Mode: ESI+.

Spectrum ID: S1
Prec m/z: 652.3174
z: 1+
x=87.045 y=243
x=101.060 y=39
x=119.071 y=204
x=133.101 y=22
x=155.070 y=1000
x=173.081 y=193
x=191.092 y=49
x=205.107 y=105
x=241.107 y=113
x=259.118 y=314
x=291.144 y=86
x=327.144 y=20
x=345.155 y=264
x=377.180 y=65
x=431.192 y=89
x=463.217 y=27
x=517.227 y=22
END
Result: Likely formula C29H46O15 ([M+NH4]+, ion C29H50NO15+). Likely class: Carboxylic acids and derivatives. (p = 0.92). tR 9.7 min.
Annotated peaks: 87.045: C4H7O2+ | 119.071: C5H11O3+ | 155.070: C8H11O3+ | 173.081: C8H13O4+ | 191.092: C8H15O5+ | 205.107: C9H17O5+ | 241.107: C12H17O5+ | 259.118: C12H19O6+ | 291.144: C13H23O7+ | 345.155: C16H25O8+ | 377.180: C17H29O9+ | 431.192: C20H31O10+
Structure candidates for C29H46O15 [M+NH4]+, most likely first: COC(=O)CC(C)OC(=O)CC(C)OC(=O)CC(C)OC(=O)CC(C)OC(=O)CC(C)OC(=O)CC(C)OC(=O)CC(C)O (in silico), p=0.15 | none of these, p=0.85

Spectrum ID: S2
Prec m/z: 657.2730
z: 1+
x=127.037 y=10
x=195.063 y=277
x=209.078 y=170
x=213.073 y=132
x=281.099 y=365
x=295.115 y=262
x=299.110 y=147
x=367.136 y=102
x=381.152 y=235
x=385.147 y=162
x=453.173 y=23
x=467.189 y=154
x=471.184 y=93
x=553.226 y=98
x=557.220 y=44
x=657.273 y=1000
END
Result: Likely formula C29H46O15 ([M+Na]+, ion C29H46NaO15+). Likely class: Carboxylic acids and derivatives. (p = 0.99). tR 9.6 min.
Annotated peaks: 195.063: C8H12NaO4+ | 209.078: C9H14NaO4+ | 213.073: C8H14NaO5+ | 281.099: C12H18NaO6+ | 295.115: C13H20NaO6+ | 299.110: C12H20NaO7+ | 367.136: C16H24NaO8+ | 381.152: C17H26NaO8+ | 385.147: C16H26NaO9+ | 453.173: C20H30NaO10+ | 467.189: C21H32NaO10+ | 471.184: C20H32NaO11+ | 553.226: C25H38NaO12+ | 557.220: C24H38NaO13+ | 657.273: precursor
Structure candidates for C29H46O15 [M+Na]+, most likely first: COC(=O)CC(C)OC(=O)CC(C)OC(=O)CC(C)OC(=O)CC(C)OC(=O)CC(C)OC(=O)CC(C)OC(=O)CC(C)O (in silico), p=0.18 | none of these, p=0.82

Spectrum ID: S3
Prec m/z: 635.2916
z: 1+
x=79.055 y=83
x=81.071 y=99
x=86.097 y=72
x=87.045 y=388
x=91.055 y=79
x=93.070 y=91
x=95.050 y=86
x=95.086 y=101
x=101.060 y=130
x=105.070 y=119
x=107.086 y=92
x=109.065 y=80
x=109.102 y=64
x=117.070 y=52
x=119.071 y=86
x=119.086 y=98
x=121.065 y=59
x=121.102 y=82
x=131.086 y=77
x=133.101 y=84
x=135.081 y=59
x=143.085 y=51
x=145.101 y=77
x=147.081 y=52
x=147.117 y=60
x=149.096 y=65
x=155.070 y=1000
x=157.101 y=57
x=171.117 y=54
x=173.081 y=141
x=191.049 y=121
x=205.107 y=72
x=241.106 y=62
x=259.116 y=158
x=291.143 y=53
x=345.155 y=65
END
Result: The ion is C29H47O15+. This ion alone may not settle the call. (p = 0.91). tR 9.6 min.
Annotated peaks: 79.055: C6H7+ | 81.071: C6H9+ | 87.045: C4H7O2+ | 91.055: C7H7+ | 93.070: C7H9+ | 95.050: C6H7O+ | 95.086: C7H11+ | 101.060: C5H9O2+ | 105.070: C8H9+ | 107.086: C8H11+ | 109.065: C7H9O+ | 109.102: C8H13+ | 117.070: C9H9+ | 119.071: C5H11O3+ | 119.086: C9H11+ | 121.065: C8H9O+ | 121.102: C9H13+ | 131.086: C10H11+ | 133.101: C10H13+ | 135.081: C9H11O+ | 143.085: C11H11+ | 145.101: C11H13+ | 147.081: C10H11O+ | 147.117: C11H15+ | 149.096: C10H13O+ | 155.070: C8H11O3+ | 157.101: C12H13+ | 171.117: C13H15+ | 173.081: C8H13O4+ | 205.107: C9H17O5+ | 291.143: C13H23O7+ | 345.155: C16H25O8+

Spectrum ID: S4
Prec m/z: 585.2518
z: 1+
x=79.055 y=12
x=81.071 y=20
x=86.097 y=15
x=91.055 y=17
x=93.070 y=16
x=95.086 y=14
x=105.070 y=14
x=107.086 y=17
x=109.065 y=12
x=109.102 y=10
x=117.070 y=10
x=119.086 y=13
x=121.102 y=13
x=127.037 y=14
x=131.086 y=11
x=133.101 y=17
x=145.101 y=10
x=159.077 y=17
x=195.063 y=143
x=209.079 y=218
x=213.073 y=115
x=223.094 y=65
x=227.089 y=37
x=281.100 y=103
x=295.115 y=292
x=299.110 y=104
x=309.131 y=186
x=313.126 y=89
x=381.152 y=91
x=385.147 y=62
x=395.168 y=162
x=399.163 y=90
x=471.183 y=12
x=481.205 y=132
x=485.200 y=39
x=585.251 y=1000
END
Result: Likely formula C26H42O13 ([M+Na]+, ion C26H42NaO13+). Likely class: Carboxylic acids and derivatives. (p = 0.97). tR 9.6 min.
Annotated peaks: 79.055: C6H7+ | 81.071: C6H9+ | 91.055: C7H7+ | 93.070: C7H9+ | 95.086: C7H11+ | 105.070: C8H9+ | 107.086: C8H11+ | 109.065: C7H9O+ | 119.086: C9H11+ | 121.102: C9H13+ | 127.037: C4H8NaO3+ | 133.101: C10H13+ | 195.063: C8H12NaO4+ | 209.079: C9H14NaO4+ | 213.073: C8H14NaO5+ | 223.094: C10H16NaO4+ | 227.089: C9H16NaO5+ | 281.100: C12H18NaO6+ | 295.115: C13H20NaO6+ | 299.110: C12H20NaO7+ | 309.131: C14H22NaO6+ | 313.126: C13H22NaO7+ | 381.152: C17H26NaO8+ | 385.147: C16H26NaO9+ | 395.168: C18H28NaO8+ | 399.163: C17H28NaO9+ | 471.183: C20H32NaO11+ | 481.205: C22H34NaO10+ | 485.200: C21H34NaO11+ | 585.251: precursor

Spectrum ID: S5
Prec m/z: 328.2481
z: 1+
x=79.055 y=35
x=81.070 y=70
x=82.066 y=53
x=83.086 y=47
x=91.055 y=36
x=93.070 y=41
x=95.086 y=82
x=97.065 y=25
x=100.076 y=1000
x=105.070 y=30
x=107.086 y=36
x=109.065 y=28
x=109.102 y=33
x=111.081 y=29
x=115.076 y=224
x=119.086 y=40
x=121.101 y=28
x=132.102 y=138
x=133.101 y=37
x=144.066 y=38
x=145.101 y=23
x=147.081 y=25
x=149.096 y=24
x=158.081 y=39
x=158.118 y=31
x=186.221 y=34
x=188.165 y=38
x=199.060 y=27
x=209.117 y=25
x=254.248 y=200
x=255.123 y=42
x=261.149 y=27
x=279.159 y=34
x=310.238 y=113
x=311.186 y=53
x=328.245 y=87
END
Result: The ion is C18H34NO4+. (p = 1.00). tR 9.6 min.
Annotated peaks: 81.070: C6H9+ | 82.066: C5H8N+ | 83.086: C6H11+ | 93.070: C7H9+ | 95.086: C7H11+ | 100.076: C5H10NO+ | 115.076: C6H11O2+ | 132.102: C6H14NO2+ | 254.248: C16H32NO+ | 310.238: C18H32NO3+ | 328.245: precursor

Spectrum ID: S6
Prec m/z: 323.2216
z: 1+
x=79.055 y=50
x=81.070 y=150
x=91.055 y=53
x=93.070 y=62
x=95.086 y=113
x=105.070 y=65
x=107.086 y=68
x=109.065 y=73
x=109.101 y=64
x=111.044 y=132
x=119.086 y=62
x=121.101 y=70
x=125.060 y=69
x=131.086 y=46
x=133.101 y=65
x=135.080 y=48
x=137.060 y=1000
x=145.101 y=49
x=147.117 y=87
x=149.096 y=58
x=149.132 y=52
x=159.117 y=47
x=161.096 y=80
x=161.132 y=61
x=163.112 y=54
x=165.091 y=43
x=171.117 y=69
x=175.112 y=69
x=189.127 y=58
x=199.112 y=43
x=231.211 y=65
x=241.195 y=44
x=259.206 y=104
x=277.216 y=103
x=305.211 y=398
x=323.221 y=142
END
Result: Likely formula C19H30O4 ([M+H]+, ion C19H31O4+). (p = 0.75). tR 9.7 min.
Annotated peaks: 79.055: C6H7+ | 81.070: C6H9+ | 91.055: C7H7+ | 93.070: C7H9+ | 95.086: C7H11+ | 105.070: C8H9+ | 107.086: C8H11+ | 109.065: C7H9O+ | 109.101: C8H13+ | 111.044: C6H7O2+ | 119.086: C9H11+ | 121.101: C9H13+ | 125.060: C7H9O2+ | 131.086: C10H11+ | 133.101: C10H13+ | 135.080: C9H11O+ | 137.060: C8H9O2+ | 145.101: C11H13+ | 147.117: C11H15+ | 149.096: C10H13O+ | 149.132: C11H17+ | 159.117: C12H15+ | 161.096: C11H13O+ | 161.132: C12H17+ | 163.112: C11H15O+ | 165.091: C10H13O2+ | 171.117: C13H15+ | 175.112: C12H15O+ | 189.127: C13H17O+ | 231.211: C17H27+ | 241.195: C18H25+ | 259.206: C18H27O+ | 277.216: C18H29O2+ | 305.211: C19H29O3+ | 323.221: precursor

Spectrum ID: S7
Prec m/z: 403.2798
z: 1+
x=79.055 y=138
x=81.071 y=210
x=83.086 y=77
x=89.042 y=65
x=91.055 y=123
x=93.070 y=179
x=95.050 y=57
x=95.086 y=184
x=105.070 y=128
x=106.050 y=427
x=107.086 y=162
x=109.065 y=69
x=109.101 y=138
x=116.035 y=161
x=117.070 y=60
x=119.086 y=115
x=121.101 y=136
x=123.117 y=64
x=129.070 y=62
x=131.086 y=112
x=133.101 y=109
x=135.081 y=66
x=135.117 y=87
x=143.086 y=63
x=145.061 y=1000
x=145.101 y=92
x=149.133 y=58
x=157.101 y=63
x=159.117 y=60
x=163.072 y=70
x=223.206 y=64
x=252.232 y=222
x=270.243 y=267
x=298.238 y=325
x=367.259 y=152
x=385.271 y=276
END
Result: Likely formula C20H38N2O6 ([M+H]+, ion C20H39N2O6+). Likely class: Carboxylic acids and derivatives. (p = 0.97). tR 9.7 min.
Annotated peaks: 79.055: C6H7+ | 81.071: C6H9+ | 83.086: C6H11+ | 91.055: C7H7+ | 93.070: C7H9+ | 95.050: C6H7O+ | 95.086: C7H11+ | 105.070: C8H9+ | 106.050: C3H8NO3+ | 107.086: C8H11+ | 109.065: C7H9O+ | 109.101: C8H13+ | 116.035: C4H6NO3+ | 117.070: C9H9+ | 119.086: C9H11+ | 121.101: C9H13+ | 123.117: C9H15+ | 129.070: C10H9+ | 131.086: C10H11+ | 133.101: C10H13+ | 135.081: C9H11O+ | 135.117: C10H15+ | 143.086: C11H11+ | 145.061: C5H9N2O3+ | 145.101: C11H13+ | 149.133: C11H17+ | 157.101: C12H13+ | 159.117: C12H15+ | 163.072: C5H11N2O4+ | 223.206: C15H27O+ | 252.232: C16H30NO+ | 270.243: C16H32NO2+ | 298.238: C17H32NO3+ | 367.259: C20H35N2O4+ | 385.271: C20H37N2O5+
Structure candidates for C20H38N2O6 [M+H]+, most likely first: CCCCCCCCCCCCC(O)CC(=O)NCC(=O)NC(CO)C(=O)O (in silico), p=0.06 | CC(C)CCCCCCCCCC(O)CC(=O)NCC(=O)NC(CO)C(=O)O (in silico), p=0.05 | none of these, p=0.89

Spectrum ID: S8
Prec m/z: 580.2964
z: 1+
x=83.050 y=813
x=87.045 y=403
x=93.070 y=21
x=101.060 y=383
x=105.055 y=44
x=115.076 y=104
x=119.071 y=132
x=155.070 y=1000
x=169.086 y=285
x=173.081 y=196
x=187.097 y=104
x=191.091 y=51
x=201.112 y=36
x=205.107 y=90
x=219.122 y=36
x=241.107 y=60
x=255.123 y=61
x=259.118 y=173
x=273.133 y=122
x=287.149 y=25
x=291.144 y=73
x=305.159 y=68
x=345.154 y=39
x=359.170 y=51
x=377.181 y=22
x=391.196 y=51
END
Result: Likely formula C26H42O13 ([M+NH4]+, ion C26H46NO13+). Likely class: Carboxylic acids and derivatives. (p = 0.97). tR 9.6 min.
Annotated peaks: 83.050: C5H7O+ | 87.045: C4H7O2+ | 101.060: C5H9O2+ | 105.055: C4H9O3+ | 115.076: C6H11O2+ | 119.071: C5H11O3+ | 155.070: C8H11O3+ | 169.086: C9H13O3+ | 173.081: C8H13O4+ | 187.097: C9H15O4+ | 191.091: C8H15O5+ | 205.107: C9H17O5+ | 241.107: C12H17O5+ | 255.123: C13H19O5+ | 259.118: C12H19O6+ | 273.133: C13H21O6+ | 291.144: C13H23O7+ | 305.159: C14H25O7+ | 359.170: C17H27O8+ | 391.196: C18H31O9+

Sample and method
Source given for the study: Lingulodinium
MS platform: Q Exactive
Preparation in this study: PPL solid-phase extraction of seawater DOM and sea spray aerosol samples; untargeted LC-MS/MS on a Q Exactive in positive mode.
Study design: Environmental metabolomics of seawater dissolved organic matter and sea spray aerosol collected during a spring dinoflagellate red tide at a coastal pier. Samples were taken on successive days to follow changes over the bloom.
Run details: method: positive mode; setting: coastal pier, red tide bloom; material: seawater dissolved organic matter (PPL extracted)
Title: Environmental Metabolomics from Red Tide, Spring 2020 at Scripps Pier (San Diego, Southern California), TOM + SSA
